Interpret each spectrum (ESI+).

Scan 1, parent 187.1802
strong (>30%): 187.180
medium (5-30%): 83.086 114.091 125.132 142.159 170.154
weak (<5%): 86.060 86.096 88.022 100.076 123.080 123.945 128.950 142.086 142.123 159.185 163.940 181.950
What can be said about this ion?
Composition C10H23N2O+; not identified further. RT 65 s.
Assigned peaks: 187.180: precursor; 170.154: C10H20NO+; 159.185: C9H23N2+; 142.159: C9H20N+; 142.123: C8H16NO+; 125.132: C9H17+; 114.091: C6H12NO+; 100.076: C5H10NO+; 86.096: C5H12N+; 86.060: C4H8NO+; 83.086: C6H11+

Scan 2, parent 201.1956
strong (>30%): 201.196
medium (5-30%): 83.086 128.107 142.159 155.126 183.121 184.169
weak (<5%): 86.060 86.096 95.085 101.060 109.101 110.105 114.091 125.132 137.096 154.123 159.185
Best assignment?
Ion C11H25N2O+, likely [M+H]+ of C11H24N2O; structure open. RT 86 s.
Assigned peaks: 201.196: precursor; 184.169: C11H22NO+; 159.185: C9H23N2+; 142.159: C9H20N+; 128.107: C7H14NO+; 125.132: C9H17+; 114.091: C6H12NO+; 109.101: C8H13+; 95.085: C7H11+; 86.096: C5H12N+; 86.060: C4H8NO+; 83.086: C6H11+

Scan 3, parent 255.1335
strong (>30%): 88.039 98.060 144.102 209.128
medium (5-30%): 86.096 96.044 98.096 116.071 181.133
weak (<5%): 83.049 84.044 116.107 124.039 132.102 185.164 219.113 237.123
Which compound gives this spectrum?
Ion C12H19N2O4+, likely [M+H]+ of C12H18N2O4; structure open. Likely class: Carboxylic acids and derivatives. RT 112 s.
Assigned peaks: 209.128: C11H17N2O2+; 181.133: C10H17N2O+; 144.102: C7H14NO2+; 132.102: C6H14NO2+; 116.071: C5H10NO2+; 98.096: C6H12N+; 98.060: C5H8NO+; 96.044: C5H6NO+; 88.039: C3H6NO2+; 86.096: C5H12N+

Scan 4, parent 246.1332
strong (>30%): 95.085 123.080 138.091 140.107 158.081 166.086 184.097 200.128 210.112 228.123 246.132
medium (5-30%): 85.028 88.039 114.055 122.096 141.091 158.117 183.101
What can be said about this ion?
Ion C11H20NO5+, likely [M+H]+ of C11H19NO5; structure open. RT 119 s.
Assigned peaks: 246.132: precursor; 228.123: C11H18NO4+; 210.112: C11H16NO3+; 200.128: C10H18NO3+; 184.097: C9H14NO3+; 183.101: C10H15O3+; 166.086: C9H12NO2+; 158.117: C8H16NO2+; 158.081: C7H12NO3+; 141.091: C8H13O2+; 140.107: C8H14NO+; 138.091: C8H12NO+; 123.080: C8H11O+; 122.096: C8H12N+; 114.055: C5H8NO2+; 95.085: C7H11+; 88.039: C3H6NO2+; 85.028: C4H5O2+

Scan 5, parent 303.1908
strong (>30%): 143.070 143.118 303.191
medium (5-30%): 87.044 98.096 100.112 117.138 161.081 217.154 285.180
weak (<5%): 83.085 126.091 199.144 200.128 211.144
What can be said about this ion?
Ion C14H27N2O5+, likely [M+H]+ of C14H26N2O5; structure open. RT 119 s.
Assigned peaks: 303.191: precursor; 285.180: C14H25N2O4+; 217.154: C10H21N2O3+; 161.081: C7H13O4+; 143.118: C7H15N2O+; 143.070: C7H11O3+; 126.091: C7H12NO+; 117.138: C6H17N2+; 100.112: C6H14N+; 98.096: C6H12N+; 87.044: C4H7O2+

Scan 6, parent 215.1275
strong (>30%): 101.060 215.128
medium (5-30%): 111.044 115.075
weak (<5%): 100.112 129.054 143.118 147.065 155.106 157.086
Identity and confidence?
Best ion formula, uncertain: C11H19O4+. RT 121 s.
Chance of each structure for C11H18O4 [M+H]+: 1-O-ethyl 6-O-prop-2-enyl hexanedioate, C=CCOC(=O)CCCCC(=O)OCC: 17%; 3,3-dimethyl-1,5-dioxacycloundecane-6,11-dione, CC1(C)COC(=O)CCCCC(=O)OC1: 7%; something else: 76%
Assigned peaks: 215.128: precursor; 129.054: C6H9O3+; 115.075: C6H11O2+; 111.044: C6H7O2+; 101.060: C5H9O2+

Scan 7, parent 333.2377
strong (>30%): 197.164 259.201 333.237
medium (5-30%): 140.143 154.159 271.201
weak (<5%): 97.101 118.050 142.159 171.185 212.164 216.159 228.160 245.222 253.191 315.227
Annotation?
Ion C16H33N2O5+, likely [M+H]+ of C16H32N2O5; structure open. Likely class: Carboxylic acids and derivatives. RT 123 s.
Assigned peaks: 333.237: precursor; 271.201: C14H27N2O3+; 259.201: C13H27N2O3+; 253.191: C14H25N2O2+; 245.222: C13H29N2O2+; 216.159: C11H22NO3+; 197.164: C11H21N2O+; 154.159: C10H20N+; 142.159: C9H20N+; 140.143: C9H18N+

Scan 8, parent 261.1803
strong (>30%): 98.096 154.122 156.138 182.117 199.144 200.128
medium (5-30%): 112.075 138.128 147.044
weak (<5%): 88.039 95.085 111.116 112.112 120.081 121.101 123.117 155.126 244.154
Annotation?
Composition C12H25N2O4+; not identified further. RT 124 s.
Assigned peaks: 200.128: C10H18NO3+; 199.144: C10H19N2O2+; 182.117: C10H16NO2+; 156.138: C9H18NO+; 154.122: C9H16NO+; 138.128: C9H16N+; 112.112: C7H14N+; 112.075: C6H10NO+; 98.096: C6H12N+

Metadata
Organism or sample type: Homo sapiens
Acquired on: Q Exactive
Study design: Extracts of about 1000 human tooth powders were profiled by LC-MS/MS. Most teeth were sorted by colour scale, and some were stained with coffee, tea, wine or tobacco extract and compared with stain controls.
Sample: material: tooth powder; extract: methanol-water (1:1); clinical group: no disease reported; method: C18 reverse phase, ESI positive, Q Exactive
Dataset: phase2 1000 teeth
